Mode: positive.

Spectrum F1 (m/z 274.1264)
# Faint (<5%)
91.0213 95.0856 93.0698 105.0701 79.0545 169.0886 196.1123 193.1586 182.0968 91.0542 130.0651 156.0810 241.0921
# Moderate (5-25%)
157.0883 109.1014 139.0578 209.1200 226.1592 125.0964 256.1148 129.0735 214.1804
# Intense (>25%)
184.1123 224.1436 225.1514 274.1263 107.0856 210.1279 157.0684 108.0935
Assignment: Ion formula probably C16H20NOS+. Eluted at 7.8 min.
Peak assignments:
  274.1263: C16H20NOS+ (precursor)
  256.1148: C16H18NS+ (H2O lost)
  226.1592: C16H20N+ (OS lost)
  225.1514: C16H19N+•
  224.1436: C16H18N+ (H2OS lost)
  210.1279: C15H16N+ (CH4OS lost)
  209.1200: C15H15N+•
  184.1123: C13H14N+ (C3H6OS lost)
  157.0883: C11H11N+•
  157.0684: C8H13OS+
  139.0578: C8H11S+
  129.0735: C7H13S+
  125.0964: C8H13O+
  109.1014: C8H13+
  107.0856: C8H11+
  95.0856: C7H11+
  93.0698: C7H9+
  91.0213: C3H7OS+

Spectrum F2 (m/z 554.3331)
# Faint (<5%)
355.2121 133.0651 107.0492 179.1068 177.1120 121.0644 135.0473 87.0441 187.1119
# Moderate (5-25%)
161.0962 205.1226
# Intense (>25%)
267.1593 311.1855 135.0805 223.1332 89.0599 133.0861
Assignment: Ion C29H48NO9+, likely [M+NH4]+ of C29H44O9; structure open. Likely class: Benzene and substituted derivatives. Eluted at 8.3 min.
Peak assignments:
  355.2121: C19H31O6+
  311.1855: C17H27O5+
  267.1593: C15H23O4+
  223.1332: C13H19O3+
  205.1226: C13H17O2+
  161.0962: C11H13O+
  135.0805: C9H11O+
  133.0861: C6H13O3+
  133.0651: C9H9O+
  89.0599: C4H9O2+
Possible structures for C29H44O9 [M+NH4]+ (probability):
  CC(C)(c1ccc(OCCOCCOCCO)cc1)c1ccc(OCCOCCOCCOCCO)cc1 (in silico) 0.16
  CC(C)(c1ccc(OCCOCCOCCO)cc1)c1ccc(OCCOCCOCCO)c(CCO)c1 0.06
  other 0.78

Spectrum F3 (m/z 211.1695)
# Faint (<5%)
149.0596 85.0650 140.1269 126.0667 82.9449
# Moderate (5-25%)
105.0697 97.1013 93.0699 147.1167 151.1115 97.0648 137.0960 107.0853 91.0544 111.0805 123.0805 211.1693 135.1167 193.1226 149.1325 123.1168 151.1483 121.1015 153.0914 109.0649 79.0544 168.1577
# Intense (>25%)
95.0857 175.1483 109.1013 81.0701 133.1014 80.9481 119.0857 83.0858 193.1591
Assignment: The ion is C13H23O2+. Eluted at 8.0 min.
Peak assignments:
  211.1693: C13H23O2+ (precursor)
  193.1591: C13H21O+ (H2O lost)
  175.1483: C13H19+ (2 H2O lost)
  153.0914: C9H13O2+ (C4H10 lost)
  151.1483: C11H19+ (C2H4O2 lost)
  151.1115: C10H15O+ (C3H8O lost)
  149.1325: C11H17+ (C2H6O2 lost)
  147.1167: C11H15+ (C2H8O2 lost)
  137.0960: C9H13O+ (C4H10O lost)
  135.1167: C10H15+ (C3H8O2 lost)
  133.1014: C10H13+ (C3H10O2 lost)
  123.1168: C9H15+ (C4H8O2 lost)
  123.0805: C8H11O+ (C5H12O lost)
  121.1015: C9H13+ (C4H10O2 lost)
  111.0805: C7H11O+
  109.1013: C8H13+
  109.0649: C7H9O+
  107.0853: C8H11+
  105.0697: C8H9+
  97.1013: C7H13+
  97.0648: C6H9O+
  95.0857: C7H11+
  93.0699: C7H9+
  91.0544: C7H7+
  85.0650: C5H9O+
  83.0858: C6H11+
  81.0701: C6H9+
  79.0544: C6H7+

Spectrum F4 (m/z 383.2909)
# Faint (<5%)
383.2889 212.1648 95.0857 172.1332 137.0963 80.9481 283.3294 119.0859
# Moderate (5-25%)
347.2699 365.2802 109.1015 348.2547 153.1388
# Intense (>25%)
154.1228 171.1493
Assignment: Ion C21H39N2O4+, likely [M+H]+ of C21H38N2O4; structure open. Eluted at 7.9 min.
Peak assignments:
  383.2889: C21H39N2O4+ (precursor)
  365.2802: C21H37N2O3+ (H2O lost)
  348.2547: C21H34NO3+ (H2O + NH3 lost)
  347.2699: C21H35N2O2+ (2 H2O lost)
  212.1648: C12H22NO2+
  171.1493: C9H19N2O+
  154.1228: C9H16NO+
  153.1388: C9H17N2+
  109.1015: C8H13+

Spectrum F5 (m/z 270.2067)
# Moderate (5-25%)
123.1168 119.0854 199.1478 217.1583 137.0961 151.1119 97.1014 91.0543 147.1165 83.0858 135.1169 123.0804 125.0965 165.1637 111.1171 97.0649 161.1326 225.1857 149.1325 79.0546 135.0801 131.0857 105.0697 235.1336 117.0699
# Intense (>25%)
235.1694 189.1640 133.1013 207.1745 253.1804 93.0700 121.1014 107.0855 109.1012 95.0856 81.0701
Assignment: The ion is C15H28NO3+. Eluted at 7.9 min.
Peak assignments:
  253.1804: C15H25O3+ (NH3 lost)
  235.1694: C15H23O2+ (H2O + NH3 lost)
  225.1857: C14H25O2+ (CH3NO lost)
  217.1583: C15H21O+ (2 H2O + NH3 lost)
  207.1745: C14H23O+ (CH5NO2 lost)
  199.1478: C15H19+ (H9NO3 lost)
  189.1640: C14H21+ (CH7NO3 lost)
  165.1637: C12H21+
  161.1326: C12H17+
  151.1119: C10H15O+
  149.1325: C11H17+
  147.1165: C11H15+
  137.0961: C9H13O+
  135.1169: C10H15+
  135.0801: C9H11O+
  133.1013: C10H13+
  131.0857: C10H11+
  125.0965: C8H13O+
  123.1168: C9H15+
  123.0804: C8H11O+
  121.1014: C9H13+
  119.0854: C9H11+
  117.0699: C9H9+
  111.1171: C8H15+
  109.1012: C8H13+
  107.0855: C8H11+
  105.0697: C8H9+
  97.1014: C7H13+
  97.0649: C6H9O+
  95.0856: C7H11+
  93.0700: C7H9+
  91.0543: C7H7+
  83.0858: C6H11+
  81.0701: C6H9+
  79.0546: C6H7+

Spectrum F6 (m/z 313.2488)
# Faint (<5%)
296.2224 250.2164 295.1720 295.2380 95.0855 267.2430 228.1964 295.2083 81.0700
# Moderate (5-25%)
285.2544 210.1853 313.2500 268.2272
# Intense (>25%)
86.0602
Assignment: The ion is C17H33N2O3+. Eluted at 8.0 min.
Peak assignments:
  313.2500: C17H33N2O3+ (precursor)
  285.2544: C16H33N2O2+ (CO lost)
  268.2272: C16H30NO2+ (CH3NO lost)
  210.1853: C13H24NO+
  86.0602: C4H8NO+

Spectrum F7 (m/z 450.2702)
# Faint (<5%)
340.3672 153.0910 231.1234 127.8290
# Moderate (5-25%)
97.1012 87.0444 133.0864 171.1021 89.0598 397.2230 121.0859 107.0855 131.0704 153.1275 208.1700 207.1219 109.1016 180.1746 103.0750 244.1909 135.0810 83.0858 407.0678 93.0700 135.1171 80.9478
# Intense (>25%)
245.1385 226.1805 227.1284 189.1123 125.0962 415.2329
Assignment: The ion is C21H40NO9+. Likely class: Glycerolipids. Eluted at 7.7 min.
Peak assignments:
  415.2329: C21H35O8+ (H2O + NH3 lost)
  397.2230: C21H33O7+ (2 H2O + NH3 lost)
  245.1385: C12H21O5+
  244.1909: C13H26NO3+
  231.1234: C11H19O5+
  227.1284: C12H19O4+
  226.1805: C13H24NO2+
  208.1700: C13H22NO+
  189.1123: C9H17O4+
  180.1746: C12H22N+
  171.1021: C9H15O3+
  153.1275: C10H17O+
  153.0910: C9H13O2+
  135.1171: C10H15+
  135.0810: C9H11O+
  133.0864: C6H13O3+
  131.0704: C6H11O3+
  125.0962: C8H13O+
  121.0859: C5H13O3+
  109.1016: C8H13+
  107.0855: C8H11+
  103.0750: C5H11O2+
  97.1012: C7H13+
  93.0700: C7H9+
  89.0598: C4H9O2+
  87.0444: C4H7O2+
  83.0858: C6H11+

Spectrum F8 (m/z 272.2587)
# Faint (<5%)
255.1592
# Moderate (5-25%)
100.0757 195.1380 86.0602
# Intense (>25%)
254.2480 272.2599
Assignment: Ion C16H34NO2+, likely [M+H]+ of C16H33NO2; structure open. Eluted at 8.4 min.
Peak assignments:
  272.2599: C16H34NO2+ (precursor)
  254.2480: C16H32NO+ (H2O lost)
  100.0757: C5H10NO+
  86.0602: C4H8NO+
Possible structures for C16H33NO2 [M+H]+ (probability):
  CCCCCCCCCCCCN1CCOC(O)C1 (in silico) 0.11
  other 0.89

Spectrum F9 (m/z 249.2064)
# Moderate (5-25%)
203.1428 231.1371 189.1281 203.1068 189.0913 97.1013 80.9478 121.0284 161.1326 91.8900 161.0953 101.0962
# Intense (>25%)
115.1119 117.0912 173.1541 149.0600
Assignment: Ion C13H29O4+, likely [M+H]+ of C13H28O4; structure open. Eluted at 8.0 min.
Peak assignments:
  173.1541: C10H21O2+ (C3H8O2 lost)
  161.1326: C12H17+ (CH12O4 lost)
  117.0912: C6H13O2+
  115.1119: C7H15O+
  101.0962: C6H13O+
  97.1013: C7H13+
Possible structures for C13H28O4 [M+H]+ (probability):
  Tri(propylene glycol) butyl ether, CCCCOCC(C)OCC(C)OCC(C)O 0.30
  2-[2-(2-butoxypropoxy)propoxy]propan-1-ol, CCCCOC(C)COC(C)COC(C)CO 0.08
  1-[1-(2-butoxypropoxy)propan-2-yloxy]propan-2-ol, CCCCOC(C)COCC(C)OCC(C)O 0.04
  other 0.58

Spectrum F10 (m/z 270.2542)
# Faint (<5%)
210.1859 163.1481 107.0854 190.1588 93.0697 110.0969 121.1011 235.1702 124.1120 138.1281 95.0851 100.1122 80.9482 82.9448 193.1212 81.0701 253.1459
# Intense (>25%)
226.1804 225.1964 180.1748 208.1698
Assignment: No confident match or formula. Eluted at 8.1 min.

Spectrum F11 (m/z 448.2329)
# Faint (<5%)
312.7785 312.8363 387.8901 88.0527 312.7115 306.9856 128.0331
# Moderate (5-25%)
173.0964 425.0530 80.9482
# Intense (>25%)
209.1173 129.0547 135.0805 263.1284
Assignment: Ion C24H34NO7+, likely [M+NH4]+ of C24H30O7; structure open. Eluted at 8.3 min.
Peak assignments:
  263.1284: C15H19O4+
  209.1173: C12H17O3+
  173.0964: C12H13O+
  135.0805: C9H11O+
  129.0547: C6H9O3+
Possible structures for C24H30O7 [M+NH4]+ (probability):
  C=CC(=O)OCC(O)COc1ccc(C(C)(C)c2ccc(OCC(O)CO)cc2)cc1 (in silico) 0.20
  other 0.80

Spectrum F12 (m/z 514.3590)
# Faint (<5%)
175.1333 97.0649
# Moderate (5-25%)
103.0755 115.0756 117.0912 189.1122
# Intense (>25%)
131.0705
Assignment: Ion C24H52NO10+, likely [M+NH4]+ of C24H48O10; structure open. Eluted at 7.9 min.
Peak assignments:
  189.1122: C9H17O4+
  131.0705: C6H11O3+
  117.0912: C6H13O2+
  115.0756: C6H11O2+
  103.0755: C5H11O2+
Possible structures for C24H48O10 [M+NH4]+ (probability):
  CC(O)COC(C)COC(C)COC(C)COC(C)COC(C)COC(C)COC(C)C(=O)O (in silico) 0.13
  CC(O)COC(C)COC(C)COC(C)COC(C)COC(C)COC(C)COCCC(=O)O 0.10
  CC(O)COC(C)COC(C)COC(C)C(=O)OC(C)COC(C)COC(C)COC(C)CO 0.04
  other 0.73

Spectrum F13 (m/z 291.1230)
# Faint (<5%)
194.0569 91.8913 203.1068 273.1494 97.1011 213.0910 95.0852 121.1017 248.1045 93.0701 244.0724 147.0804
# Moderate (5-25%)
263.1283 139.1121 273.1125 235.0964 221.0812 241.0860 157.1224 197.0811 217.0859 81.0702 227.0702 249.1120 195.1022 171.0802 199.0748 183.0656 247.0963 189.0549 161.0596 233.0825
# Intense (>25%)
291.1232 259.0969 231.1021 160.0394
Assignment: The ion is C16H19O5+. Eluted at 7.7 min.
Peak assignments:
  291.1232: C16H19O5+ (precursor)
  273.1125: C16H17O4+ (H2O lost)
  263.1283: C15H19O4+ (CO lost)
  259.0969: C15H15O4+ (CH4O lost)
  249.1120: C14H17O4+ (C2H2O lost)
  247.0963: C14H15O4+ (C2H4O lost)
  241.0860: C15H13O3+ (CH6O2 lost)
  235.0964: C13H15O4+ (C3H4O lost)
  231.1021: C14H15O3+ (C2H4O2 lost)
  227.0702: C14H11O3+ (C2H8O2 lost)
  221.0812: C12H13O4+ (C4H6O lost)
  217.0859: C13H13O3+ (C3H6O2 lost)
  213.0910: C14H13O2+ (C2H6O3 lost)
  203.1068: C13H15O2+ (C3H4O3 lost)
  199.0748: C13H11O2+ (C3H8O3 lost)
  197.0811: C10H13O4+ (C6H6O lost)
  195.1022: C11H15O3+ (C5H4O2 lost)
  189.0549: C11H9O3+
  183.0656: C9H11O4+
  171.0802: C12H11O+
  161.0596: C10H9O2+
  147.0804: C10H11O+
  139.1121: C9H15O+
  121.1017: C9H13+
  97.1011: C7H13+
  95.0852: C7H11+
  93.0701: C7H9+
  81.0702: C6H9+

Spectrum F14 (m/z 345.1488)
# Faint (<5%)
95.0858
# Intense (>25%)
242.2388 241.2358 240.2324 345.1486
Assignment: No confident match or formula. Eluted at 8.2 min.

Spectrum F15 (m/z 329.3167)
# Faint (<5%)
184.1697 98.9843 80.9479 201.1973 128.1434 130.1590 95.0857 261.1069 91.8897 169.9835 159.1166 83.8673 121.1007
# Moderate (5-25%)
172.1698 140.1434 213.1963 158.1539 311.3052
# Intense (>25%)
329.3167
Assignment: Ion C19H41N2O2+, likely [M+H]+ of C19H40N2O2; structure open. Eluted at 7.9 min.
Peak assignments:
  329.3167: C19H41N2O2+ (precursor)
  311.3052: C19H39N2O+ (H2O lost)
  213.1963: C12H25N2O+
  201.1973: C11H25N2O+
  184.1697: C11H22NO+
  172.1698: C10H22NO+
  159.1166: C12H15+
  158.1539: C9H20NO+
  140.1434: C9H18N+
  130.1590: C8H20N+
  128.1434: C8H18N+
  121.1007: C9H13+
  95.0857: C7H11+
Possible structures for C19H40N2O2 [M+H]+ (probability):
  CCCCCCCCNC(=O)CCNCCC(O)CCCCC (in silico) 0.11
  other 0.89

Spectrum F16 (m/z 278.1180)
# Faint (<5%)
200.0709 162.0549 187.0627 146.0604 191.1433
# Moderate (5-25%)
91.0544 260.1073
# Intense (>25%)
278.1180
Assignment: Ion C18H16NO2+, likely [M+H]+ of C18H15NO2; structure open. Eluted at 8.0 min.
Peak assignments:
  278.1180: C18H16NO2+ (precursor)
  260.1073: C18H14NO+ (H2O lost)
  200.0709: C12H10NO2+ (C6H6 lost)
  91.0544: C7H7+

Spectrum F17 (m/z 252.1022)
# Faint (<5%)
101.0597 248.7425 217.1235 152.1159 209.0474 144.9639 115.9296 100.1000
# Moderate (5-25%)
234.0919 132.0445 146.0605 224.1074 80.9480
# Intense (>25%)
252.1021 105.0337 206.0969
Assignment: Ion C16H14NO2+, likely [M+H]+ of C16H13NO2; structure open. Eluted at 7.8 min.
Peak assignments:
  252.1021: C16H14NO2+ (precursor)
  234.0919: C16H12NO+ (H2O lost)
  224.1074: C15H14NO+ (CO lost)
  206.0969: C15H12N+ (CH2O2 lost)
  146.0605: C9H8NO+
  132.0445: C8H6NO+
  105.0337: C7H5O+
Possible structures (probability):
  3-phenacyl-1,3-dihydroindol-2-one, O=C(CC1C(=O)Nc2ccccc21)c1ccccc1 as [M+H]+ 0.39
  1H-indol-3-ylmethyl benzoate, O=C(OCc1c[nH]c2ccccc12)c1ccccc1 as [M+H]+ 0.04
  N-Benzoyl-l-phenylalanine, O=C(NC(Cc1ccccc1)C(=O)O)c1ccccc1 as [M+H-H2O]+ 0.03
  other 0.54

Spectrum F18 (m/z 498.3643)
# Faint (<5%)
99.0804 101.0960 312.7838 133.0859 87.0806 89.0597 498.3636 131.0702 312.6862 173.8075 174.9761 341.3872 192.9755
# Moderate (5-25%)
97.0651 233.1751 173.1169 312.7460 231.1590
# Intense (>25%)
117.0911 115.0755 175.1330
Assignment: Ion C24H52NO9+, likely [M+NH4]+ of C24H48O9; structure open. Eluted at 7.8 min.
Peak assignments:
  498.3636: C24H52NO9+ (precursor)
  233.1751: C12H25O4+
  231.1590: C12H23O4+
  175.1330: C9H19O3+
  173.1169: C9H17O3+
  133.0859: C6H13O3+
  117.0911: C6H13O2+
  115.0755: C6H11O2+
  101.0960: C6H13O+
  99.0804: C6H11O+
  97.0651: C6H9O+

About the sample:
Source given for the study: Ocean Environmental Samples
MS platform: Q Exactive
Sample: method: Q Exactive
Project: 220420 EcoHABMBARI0421 EnvMetabOrbi
Tags: Ocean
Accession: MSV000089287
